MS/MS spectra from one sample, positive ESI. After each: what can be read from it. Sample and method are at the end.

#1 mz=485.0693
92.0281 85
199.0215 89 C6H8NaO6+
309.0373 780 C15H10NaO6+ (loss of C6H8O6)
485.0693 999 C21H18NaO12+ (precursor)
ID: Composition C21H18NaO12+; not identified further.
Chance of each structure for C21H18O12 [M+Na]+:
kaempferol 5-O-glucuronide, O=C(O)C1OC(Oc2cc(O)cc3oc(-c4ccc(O)cc4)c(O)c(=O)c23)C(O)C(O)C1O 26%
O=C1C(=Cc2ccc(O)c(O)c2)Oc2cc(OC3OC(C(=O)O)C(O)C(O)C3O)cc(O)c21 9%
something else 65%

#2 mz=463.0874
73.0291 23 C3H5O2+
85.0289 67 C4H5O2+
113.0235 37 C5H5O3+
131.0339 21 C5H7O4+
287.0552 999 C15H11O6+ (loss of C6H8O6)
ID: Kaempferol 3-glucuronide, C21H18O12, [M+H]+, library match (level 2). SMILES O=C(O)C1OC(Oc2c(-c3ccc(O)cc3)oc3cc(O)cc(O)c3c2=O)C(O)C(O)C1O Isomers are not excluded.

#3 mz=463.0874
73.0291 28 C3H5O2+
85.0289 74 C4H5O2+
113.0233 37 C5H5O3+
141.0188 21 C6H5O4+
287.0553 999 C15H11O6+ (loss of C6H8O6)
ID: [M+H]+, C21H18O12, O=C(O)C1OC(Oc2c(-c3ccc(O)cc3)oc3cc(O)cc(O)c3c2=O)C(O)C(O)C1O, Kaempferol 3-glucuronide [level 2] Stereochemistry is not determined.

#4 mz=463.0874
73.0290 28 C3H5O2+
85.0289 56 C4H5O2+
113.0234 34 C5H5O3+
131.0340 25 C5H7O4+
287.0552 999 C15H11O6+ (loss of C6H8O6)
ID: Neutral formula C21H18O12 ([M+H]+); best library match Kaempferol 3-glucuronide, SMILES O=C(O)C1OC(Oc2c(-c3ccc(O)cc3)oc3cc(O)cc(O)c3c2=O)C(O)C(O)C1O. No standard was run, so an isomer is possible. Compound class: Flavonoids.

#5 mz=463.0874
73.0291 22 C3H5O2+
85.0289 67 C4H5O2+
113.0235 27 C5H5O3+
131.0343 21 C5H7O4+
287.0552 999 C15H11O6+ (loss of C6H8O6)
ID: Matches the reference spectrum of Kaempferol 3-glucuronide. Formula C21H18O12, ion [M+H]+, structure O=C(O)C1OC(Oc2c(-c3ccc(O)cc3)oc3cc(O)cc(O)c3c2=O)C(O)C(O)C1O. A positional isomer or stereoisomer could give the same spectrum. Belongs to Flavonoids.

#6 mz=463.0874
73.0290 23 C3H5O2+
85.0290 80 C4H5O2+
113.0233 34 C5H5O3+
131.0343 24 C5H7O4+
159.0295 20 C6H7O5+
287.0553 999 C15H11O6+ (loss of C6H8O6)
ID: [M+H]+ of Kaempferol 3-glucuronide (C21H18O12); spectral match. O=C(O)C1OC(Oc2c(-c3ccc(O)cc3)oc3cc(O)cc(O)c3c2=O)C(O)C(O)C1O No standard was run, so an isomer is possible. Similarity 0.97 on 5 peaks.

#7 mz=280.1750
92.0290 246
97.1011 456 C7H13+ (loss of C5H13NO6)
125.0959 603 C8H13O+ (loss of C4H13NO5)
189.1116 610 C9H17O4+ (loss of C3H9NO2)
227.1270 859 C12H19O4+ (loss of 2 H2O + NH3)
245.1378 999 C12H21O5+ (loss of H2O + NH3)
ID: C12H26NO6+; most likely C12H22O6 as [M+NH4]+. No structure assigned.

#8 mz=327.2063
136.1123 31
154.1225 197 C9H16NO+ (loss of C11H11NO)
159.0675 36
166.1227 77 C10H16NO+ (loss of C10H11NO)
174.0912 861 C11H12NO+ (loss of C9H15NO)
188.1068 65 C12H14NO+ (loss of C8H13NO)
226.1221 25
298.1795 25
310.1800 28
327.2063 999 C20H27N2O2+ (precursor)
ID: C20H27N2O2+; most likely C20H26N2O2 as [M+H]+. No structure assigned. Likely class: Indoles and derivatives.
